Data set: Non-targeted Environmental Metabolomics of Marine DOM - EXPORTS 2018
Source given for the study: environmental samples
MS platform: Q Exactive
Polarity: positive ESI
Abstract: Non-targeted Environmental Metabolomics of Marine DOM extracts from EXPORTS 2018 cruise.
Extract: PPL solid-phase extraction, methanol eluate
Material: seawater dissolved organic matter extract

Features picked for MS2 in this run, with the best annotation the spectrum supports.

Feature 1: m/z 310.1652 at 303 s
strong (>30%): 246.1127 [C14H16NO3+ loss of C2H8O2] 310.1648 [C16H24NO5+ precursor] 278.1388 [C15H20NO4+ loss of CH4O] 218.1177 [C13H16NO2+ loss of C3H8O3]
medium (5-30%): 190.1225 [C12H16NO+ loss of C4H8O4] 293.1396 278.1040
weak (<5%): 292.1197 292.1551 [C16H22NO4+ loss of H2O] 275.1278
What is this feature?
Composition C16H24NO5+; not identified further. Estimated probability 1.00.

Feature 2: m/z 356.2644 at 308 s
strong (>30%): 89.0598 [C4H9O2+] 147.1016 [C7H15O3+] 321.1339
medium (5-30%): 103.0754 [C5H11O2+] 339.1448 117.0910 [C6H13O2+] 275.1281 339.2377 [C16H35O7+ loss of NH3] 303.1232 293.1388
Annotation?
Likely formula C16H34O7 ([M+NH4]+, ion C16H38NO7+). Estimated probability 0.94.

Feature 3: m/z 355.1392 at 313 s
strong (>30%): 355.1370 [C17H23O8+ precursor] 231.1015 [C14H15O3+ loss of C3H8O5] 337.1313 291.1236 [C16H19O5+ loss of CH2O2 + H2O] 277.1075 [C15H17O5+ loss of C2H6O3] 203.1068 [C13H15O2+ loss of C4H8O6] 217.0865 [C13H13O3+ loss of C4H10O5] 259.0961 [C15H15O4+ loss of C2H8O4] 309.1335 [C16H21O6+ loss of CH2O2] 319.1176 [C17H19O6+ loss of 2 H2O]
Best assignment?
Likely formula C17H22O8 ([M+H]+, ion C17H23O8+). Estimated probability 0.96.

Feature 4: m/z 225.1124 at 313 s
strong (>30%): 225.1120 [C12H17O4+ precursor] 207.1017 [C12H15O3+ loss of H2O]
medium (5-30%): 179.1067 [C11H15O2+ loss of CH2O2] 123.0441 [C7H7O2+ loss of C5H10O2] 161.0962 [C11H13O+ loss of CH2O2 + H2O] 123.0805 [C8H11O+ loss of C4H6O3] 165.0911 [C10H13O2+ loss of C2H4O2] 139.0753 [C8H11O2+ loss of C4H6O2] 197.1172 [C11H17O3+ loss of CO] 207.1372
Annotation?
Likely formula C12H16O4 ([M+H]+, ion C12H17O4+). Estimated probability 0.87.

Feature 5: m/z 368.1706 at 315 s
strong (>30%): 351.1441 [C18H23O7+ loss of NH3] 333.1331 [C18H21O6+ loss of H2O + NH3] 368.1717 [C18H26NO7+ precursor] 287.1277 [C17H19O4+ loss of CH7NO3] 305.1383 [C17H21O5+ loss of CH5NO2] 315.1224 [C18H19O5+ loss of 2 H2O + NH3] 350.1621 336.1449 [C17H22NO6+ loss of CH4O] 333.1702
medium (5-30%): 273.1120 [C16H17O4+ loss of C2H9NO3]
Annotation?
Composition C18H26NO7+; not identified further. Estimated probability 1.00.

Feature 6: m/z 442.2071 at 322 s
strong (>30%): 407.1704 [C21H27O8+ loss of H2O + NH3] 389.1611 407.1320 361.1648 [C20H25O6+ loss of CH7NO3] 375.1477 343.1543 [C20H23O5+ loss of CH9NO4] 379.1356 329.1380 [C19H21O5+ loss of C2H11NO4] 287.1282 361.1275 [C19H21O7+ loss of C2H11NO2]
Identity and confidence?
Likely formula C21H28O9 ([M+NH4]+, ion C21H32NO9+). Estimated probability 0.98.

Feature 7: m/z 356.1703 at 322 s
strong (>30%): 321.1333 [C17H21O6+ loss of H2O + NH3] 339.1440 [C17H23O7+ loss of NH3] 275.1277 [C16H19O4+ loss of CH7NO3] 293.1384 [C16H21O5+ loss of CH5NO2] 261.1123 [C15H17O4+ loss of C2H9NO3] 303.1226 [C17H19O5+ loss of 2 H2O + NH3] 321.1702
medium (5-30%): 307.1184 [C16H19O6+ loss of CH7NO] 279.1226 [C15H19O5+ loss of C2H7NO2] 303.1588
Annotation?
Likely formula C17H22O7 ([M+NH4]+, ion C17H26NO7+). Estimated probability 0.96.

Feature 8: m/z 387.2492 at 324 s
strong (>30%): 210.1490 [C12H20NO2+ loss of C7H15NO4]
medium (5-30%): 337.2124 [C18H29N2O4+ loss of CH6O2] 182.1540 [C11H20NO+] 242.1753 [C13H24NO3+ loss of C6H11NO3] 369.2385 [C19H33N2O5+ loss of H2O] 100.1121 [C6H14N+] 228.1595 [C12H22NO3+ loss of C7H13NO3] 128.0706 [C6H10NO2+] 111.0441 [C6H7O2+] 355.2239 [C18H31N2O5+ loss of CH4O]
What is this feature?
Likely formula C19H34N2O6 ([M+H]+, ion C19H35N2O6+). Estimated probability 0.97.

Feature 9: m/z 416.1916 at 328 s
strong (>30%): 381.1545 [C19H25O8+ loss of H2O + NH3] 363.1437 [C19H23O7+ loss of 2 H2O + NH3] 321.1333 [C17H21O6+ loss of C2H9NO3] 335.1490 [C18H23O6+ loss of CH7NO3] 303.1230 [C17H19O5+ loss of C2H11NO4] 349.1282 [C18H21O7+ loss of CH9NO2] 367.1390 [C18H23O8+ loss of CH7NO] 353.1600 [C18H25O7+ loss of CH5NO2] 275.1280 [C16H19O4+ loss of C3H11NO5] 317.1386 [C18H21O5+ loss of CH9NO4]
Identity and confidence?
Composition C19H30NO9+; not identified further. Estimated probability 1.00.

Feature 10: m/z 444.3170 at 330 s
strong (>30%): 89.0598 [C4H9O2+] 133.0859 [C6H13O3+] 117.0910 [C6H13O2+]
medium (5-30%): 103.0754 [C5H11O2+] 177.1122 [C8H17O4+] 409.1447 195.1224 [C8H19O5+] 363.1436 175.1331 [C9H19O3+] 349.1282
Best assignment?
Likely formula C20H42O9 ([M+NH4]+, ion C20H46NO9+). Estimated probability 0.96.

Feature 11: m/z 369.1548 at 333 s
strong (>30%): 369.1531 [C18H25O8+ precursor] 291.1232 [C16H19O5+ loss of C2H6O3] 351.1443 [C18H23O7+ loss of H2O] 305.1384 [C17H21O5+ loss of CH2O2 + H2O] 245.1174 [C15H17O3+ loss of C3H8O5] 259.1331 [C16H19O3+ loss of C2H6O5] 273.1123 [C16H17O4+ loss of C2H8O4] 231.1021 [C14H15O3+ loss of C4H10O5] 287.1281 [C17H19O4+ loss of CH6O4] 333.1331 [C18H21O6+ loss of 2 H2O]
Which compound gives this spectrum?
Likely formula C18H24O8 ([M+H]+, ion C18H25O8+). Estimated probability 0.91.

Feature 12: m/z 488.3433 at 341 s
strong (>30%): 89.0599 [C4H9O2+] 133.0860 [C6H13O3+]
medium (5-30%): 103.0755 [C5H11O2+] 147.1016 [C7H15O3+] 177.1125 [C8H17O4+] 161.1176 [C8H17O3+] 87.0443 [C4H7O2+] 117.0909 [C6H13O2+]
weak (<5%): 239.1503 191.1277 [C9H19O4+]
Annotation?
Likely formula C22H46O10 ([M+NH4]+, ion C22H50NO10+). Likely class: Organooxygen compounds. Estimated probability 0.96.

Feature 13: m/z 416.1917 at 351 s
strong (>30%): 381.1542 [C19H25O8+ loss of H2O + NH3] 321.1334 [C17H21O6+ loss of C2H9NO3] 367.1392 [C18H23O8+ loss of CH7NO] 303.1228 [C17H19O5+ loss of C2H11NO4] 349.1284 [C18H21O7+ loss of CH9NO2] 363.1435 [C19H23O7+ loss of 2 H2O + NH3] 335.1486 [C18H23O6+ loss of CH7NO3] 353.1594 [C18H25O7+ loss of CH5NO2] 275.1276 [C16H19O4+ loss of C3H11NO5] 339.1440 [C17H23O7+ loss of C2H7NO2]
Which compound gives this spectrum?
Likely formula C19H26O9 ([M+NH4]+, ion C19H30NO9+). Estimated probability 0.96.

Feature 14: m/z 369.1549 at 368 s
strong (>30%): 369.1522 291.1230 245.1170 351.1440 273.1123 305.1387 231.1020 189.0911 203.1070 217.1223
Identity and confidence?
No annotation.

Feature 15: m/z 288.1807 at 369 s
strong (>30%): 114.0914 [C6H12NO+ loss of C8H14O4] 224.1282 [C12H18NO3+ loss of C2H8O2] 256.1544 [C13H22NO4+ loss of CH4O]
medium (5-30%): 96.0808 [C6H10N+ loss of C8H16O5] 206.1176 [C12H16NO2+ loss of C2H10O3] 129.0910 [C7H13O2+ loss of C7H13NO3] 228.1595 [C12H22NO3+ loss of C2H4O2] 146.1175 [C7H16NO2+ loss of C7H10O3] 288.1822 [C14H26NO5+ precursor] 111.0441 [C6H7O2+ loss of C8H19NO3]
What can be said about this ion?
Likely formula C14H25NO5 ([M+H]+, ion C14H26NO5+). Likely class: Fatty Acyls. Estimated probability 1.00.
Structure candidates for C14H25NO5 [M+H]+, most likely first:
COC(=O)CCCCCNC(=O)CCCCCC(=O)O (in silico) 0.10
COC(=O)CCCCCNC(=O)CCCCC(=O)OC (in silico) 0.05
not listed 0.85

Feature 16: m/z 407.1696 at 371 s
strong (>30%): 407.1688 [C21H27O8+ precursor]
medium (5-30%): 389.1592 [C21H25O7+ loss of H2O] 361.1645 [C20H25O6+ loss of CH2O2] 283.1329 [C18H19O3+ loss of C3H8O5] 329.1383 [C19H21O5+ loss of C2H6O3] 343.1543 [C20H23O5+ loss of CH2O2 + H2O] 301.1437 [C18H21O4+ loss of C3H6O4] 371.1464 375.1480 269.1171 [C17H17O3+ loss of C4H10O5]
What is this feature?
Composition C21H27O8+; not identified further. Estimated probability 0.99.

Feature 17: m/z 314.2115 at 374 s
strong (>30%): 314.2115 [C20H28NO2+ precursor] 215.1670 [C15H21N+•]
medium (5-30%): 200.1433 [C14H18N+ loss of C6H10O2] 214.1591 [C15H20N+ loss of C5H8O2]
weak (<5%): 187.1356
Which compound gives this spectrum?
Likely formula C20H27NO2 ([M+H]+, ion C20H28NO2+). Estimated probability 0.73.

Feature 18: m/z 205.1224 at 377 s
strong (>30%): 161.0962 [C11H13O+ loss of C2H4O] 205.1222 [C13H17O2+ precursor] 187.1118 [C13H15O+ loss of H2O] 143.0856 [C11H11+ loss of C2H6O2]
medium (5-30%): 159.1169 [C12H15+ loss of CH2O2] 145.1013 [C11H13+ loss of C2H4O2] 128.0620
weak (<5%): 105.0700 131.0856 163.1118
Identity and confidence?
Composition C13H17O2+; not identified further. Estimated probability 1.00.

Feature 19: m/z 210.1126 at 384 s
strong (>30%): 178.0863 [C10H12NO2+ loss of CH4O] 150.0914 [C9H12NO+ loss of C2H4O2] 210.1125 [C11H16NO3+ precursor]
medium (5-30%): 193.1224 122.0965 [C8H12N+ loss of C3H4O3] 192.1014 [C11H14NO2+ loss of H2O]
weak (<5%): 107.0855
What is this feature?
Composition C11H16NO3+; not identified further. Estimated probability 1.00.

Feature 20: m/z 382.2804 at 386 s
strong (>30%): 115.0754 [C6H11O2+] 117.0910 [C6H13O2+] 347.1494
medium (5-30%): 365.1599 329.1386 97.0648 [C6H9O+] 319.1545 175.1331 [C9H19O3+] 301.1435 347.1865
What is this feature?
Likely formula C18H36O7 ([M+NH4]+, ion C18H40NO7+). Estimated probability 0.96.

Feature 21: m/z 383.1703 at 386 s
strong (>30%): 115.0754 [C6H11O2+] 287.1276 [C17H19O4+ loss of C2H8O4] 305.1381 [C17H21O5+ loss of C2H6O3] 245.1167 [C15H17O3+ loss of C4H10O5] 259.1324 [C16H19O3+ loss of C3H8O5] 348.1518 365.1593 [C19H25O7+ loss of H2O] 319.1542 [C18H23O5+ loss of CH2O2 + H2O] 347.1484 [C19H23O6+ loss of 2 H2O] 227.1074
What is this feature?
Likely formula C19H26O8 ([M+H]+, ion C19H27O8+). Estimated probability 0.94.

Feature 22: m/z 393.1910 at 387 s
strong (>30%): 393.1918 [C21H29O7+ precursor] 375.1806 [C21H27O6+ loss of H2O] 329.1751 [C20H25O4+ loss of CH2O2 + H2O] 357.1698 [C21H25O5+ loss of 2 H2O] 297.1484 [C19H21O3+ loss of C2H8O4] 283.1331 [C18H19O3+ loss of C3H10O4] 241.1226 [C16H17O2+ loss of C5H12O5] 375.1425 269.1538 [C18H21O2+ loss of C3H8O5] 287.1281 [C17H19O4+ loss of C4H10O3]
Which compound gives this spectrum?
Composition C21H29O7+; not identified further. Estimated probability 1.00.

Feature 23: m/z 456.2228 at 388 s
strong (>30%): 201.1117 [C10H17O4+] 421.1928 403.1759 [C22H27O7+ loss of 2 H2O + NH3] 375.1828 439.2061 343.1542 [C20H23O5+ loss of C2H11NO4]
medium (5-30%): 371.1485 [C21H23O6+ loss of CH11NO3] 361.1656 [C20H25O6+ loss of C2H9NO3] 421.1447 389.1627
Identity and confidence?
Composition C22H34NO9+; not identified further. Estimated probability 1.00.

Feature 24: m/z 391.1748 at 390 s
strong (>30%): 391.1746 [C21H27O7+ precursor] 149.0235 [C8H5O3+]
medium (5-30%): 373.1645 [C21H25O6+ loss of H2O] 327.1593 [C20H23O4+ loss of CH2O2 + H2O] 313.1433 [C19H21O4+ loss of C2H6O3] 331.1553 345.1706 [C20H25O5+ loss of CH2O2] 119.0857 [C9H11+] 299.1646 [C19H23O3+ loss of C2H4O4] 355.1540 [C21H23O5+ loss of 2 H2O]
Identity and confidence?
Composition C21H27O7+; not identified further. Estimated probability 1.00.

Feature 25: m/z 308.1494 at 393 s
strong (>30%): 163.0755 [C10H11O2+ loss of C6H11NO3] 145.0649 [C10H9O+ loss of C6H13NO4] 248.1284 [C14H18NO3+ loss of C2H4O2] 118.0863 [C5H12NO2+ loss of C11H10O3] 308.1507 [C16H22NO5+ precursor]
medium (5-30%): 290.1404 258.1131 [C15H16NO3+ loss of CH6O2] 230.1176 [C14H16NO2+ loss of C2H6O3] 276.1237 [C15H18NO4+ loss of CH4O] 191.0704 [C11H11O3+ loss of C5H11NO2]
Identity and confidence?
Likely formula C16H21NO5 ([M+H]+, ion C16H22NO5+). Likely class: Carboxylic acids and derivatives. Estimated probability 0.91.

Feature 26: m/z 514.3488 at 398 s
strong (>30%): 210.1491 [C12H20NO2+] 514.3498 [C26H48N3O7+ precursor] 114.0915 [C6H12NO+]
medium (5-30%): 256.1546 [C13H22NO4+] 129.0910 [C7H13O2+] 224.1284 [C12H18NO3+] 182.1542 [C11H20NO+] 369.2391 [C19H33N2O5+ loss of C7H15NO2] 337.2127 [C18H29N2O4+ loss of C8H19NO3] 259.2021 [C13H27N2O3+]
What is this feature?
Likely formula C26H47N3O7 ([M+H]+, ion C26H48N3O7+). Likely class: Fatty Acyls. Estimated probability 1.00.
Structure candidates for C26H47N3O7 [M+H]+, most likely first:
COC(=O)CCCCCNC(=O)CCCCCNC(=O)CCCCCNC(=O)CCCCC(=O)OC 0.46
not listed 0.54

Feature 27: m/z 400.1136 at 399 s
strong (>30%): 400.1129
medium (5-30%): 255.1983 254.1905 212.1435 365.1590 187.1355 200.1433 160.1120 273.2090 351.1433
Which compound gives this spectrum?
No confident match or formula.

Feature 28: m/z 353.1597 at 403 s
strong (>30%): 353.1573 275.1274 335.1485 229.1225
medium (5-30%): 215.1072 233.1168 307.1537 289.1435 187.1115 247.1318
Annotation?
No annotation.

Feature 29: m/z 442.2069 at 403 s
strong (>30%): 101.0598 [C5H9O2+] 407.1682 347.1493 [C19H23O6+ loss of C2H9NO3] 329.1382 [C19H21O5+ loss of C2H11NO4] 393.1545 [C20H25O8+ loss of CH7NO] 375.1437 [C20H23O7+ loss of CH9NO2] 389.1561 361.1646 [C20H25O6+ loss of CH7NO3] 287.1282 425.1817 [C21H29O9+ loss of NH3]
Annotation?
Likely formula C21H28O9 ([M+NH4]+, ion C21H32NO9+). Estimated probability 0.93.

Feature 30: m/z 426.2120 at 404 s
strong (>30%): 391.1765 [C21H27O7+ loss of H2O + NH3] 345.1699 [C20H25O5+ loss of CH7NO3] 373.1647 [C21H25O6+ loss of 2 H2O + NH3] 409.1898 331.1542 [C19H23O5+ loss of C2H9NO3] 377.1621 313.1436 [C19H21O4+ loss of C2H11NO4] 408.2325 359.1492 [C20H23O6+ loss of CH9NO2] 363.1807 [C20H27O6+ loss of CH5NO2]
What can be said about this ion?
Likely formula C21H28O8 ([M+NH4]+, ion C21H32NO8+). Estimated probability 0.93.

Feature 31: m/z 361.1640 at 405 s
strong (>30%): 361.1633 [C20H25O6+ precursor]
medium (5-30%): 343.1538 [C20H23O5+ loss of H2O] 315.1595 [C19H23O4+ loss of CH2O2] 269.1537 [C18H21O2+ loss of C2H4O4] 255.1381 [C17H19O2+ loss of C3H6O4] 297.1485 [C19H21O3+ loss of CH2O2 + H2O] 283.1328 [C18H19O3+ loss of C2H6O3] 301.1440 [C18H21O4+ loss of C2H4O2] 343.1912 209.1325 [C16H17+ loss of C4H8O6]
Identity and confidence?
Composition C20H25O6+; not identified further. Estimated probability 1.00.

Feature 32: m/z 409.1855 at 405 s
strong (>30%): 409.1879 [C21H29O8+ precursor] 331.1540 [C19H23O5+ loss of C2H6O3] 391.1772 345.1698 [C20H25O5+ loss of CH2O2 + H2O] 285.1482 [C18H21O3+ loss of C3H8O5] 373.1642 [C21H25O6+ loss of 2 H2O] 313.1427 [C19H21O4+ loss of C2H8O4] 377.1617 359.1492 [C20H23O6+ loss of CH6O2] 377.1172
What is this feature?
Likely formula C21H28O8 ([M+H]+, ion C21H29O8+). Estimated probability 0.95.

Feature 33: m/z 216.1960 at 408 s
strong (>30%): 163.1482 [C12H19+ loss of 2 H2O + NH3] 181.1588 [C12H21O+ loss of H2O + NH3] 83.0857 [C6H11+ loss of C6H15NO2] 97.1012 [C7H13+ loss of C5H13NO2] 107.0856 [C8H11+ loss of C4H15NO2] 81.0701 [C6H9+ loss of C6H17NO2]
medium (5-30%): 121.1012 [C9H13+ loss of C3H13NO2] 198.1853 [C12H24NO+ loss of H2O] 95.0856 [C7H11+ loss of C5H15NO2] 111.0805 [C7H11O+ loss of C5H15NO]
Identity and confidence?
Composition C12H26NO2+; not identified further. Estimated probability 1.00.

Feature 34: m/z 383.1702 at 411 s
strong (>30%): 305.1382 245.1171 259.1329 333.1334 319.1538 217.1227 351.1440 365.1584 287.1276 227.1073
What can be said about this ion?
No annotation.

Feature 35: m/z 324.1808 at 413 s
strong (>30%): 307.1542 [C17H23O5+ loss of NH3] 261.1487 [C16H21O3+ loss of CH5NO2]
medium (5-30%): 121.1012 [C9H13+] 324.1821 [C17H26NO5+ precursor] 289.1434 [C17H21O4+ loss of H2O + NH3] 151.0392 [C8H7O3+ loss of C9H19NO2] 243.1379 [C16H19O2+ loss of CH7NO3] 109.1013 [C8H13+] 215.1431 [C15H19O+ loss of C2H7NO4]
weak (<5%): 217.1588 [C15H21O+ loss of C2H5NO4]
What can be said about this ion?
Likely formula C17H22O5 ([M+NH4]+, ion C17H26NO5+). Estimated probability 0.99.

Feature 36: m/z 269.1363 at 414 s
strong (>30%): 269.1358 [C12H22NaO5+ precursor]
medium (5-30%): 195.1014 [C11H15O3+ loss of CH7NaO2] 209.1166 [C12H17O3+ loss of H5NaO2] 191.1066 [C12H15O2+ loss of H7NaO3] 237.1118 149.0962 [C10H13O+ loss of C2H9NaO4] 177.0911 [C11H13O2+ loss of CH9NaO3] 135.0804 [C9H11O+ loss of C3H11NaO4] 209.1650 209.0803
What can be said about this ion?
Composition C12H22NaO5+; not identified further. Another ion of the same compound would help confirm this. Estimated probability 0.95.

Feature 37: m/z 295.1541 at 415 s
strong (>30%): 231.1381 [C15H19O2+ loss of CH2O2 + H2O] 121.1012 [C9H13+ loss of C7H10O5] 277.1436 [C16H21O4+ loss of H2O] 259.1331 [C16H19O3+ loss of 2 H2O] 295.1530 [C16H23O5+ precursor] 217.1225 [C14H17O2+ loss of C2H6O3] 191.1066 [C12H15O2+ loss of C4H8O3] 189.1273 [C13H17O+ loss of C3H6O4] 175.1118 [C12H15O+ loss of C4H8O4] 249.1486 [C15H21O3+ loss of CH2O2]
Which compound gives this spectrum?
Likely formula C16H22O5 ([M+H]+, ion C16H23O5+). Estimated probability 0.95.

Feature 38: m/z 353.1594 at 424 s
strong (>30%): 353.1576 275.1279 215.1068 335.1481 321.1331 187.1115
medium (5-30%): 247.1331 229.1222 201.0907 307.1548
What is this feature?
No annotation.
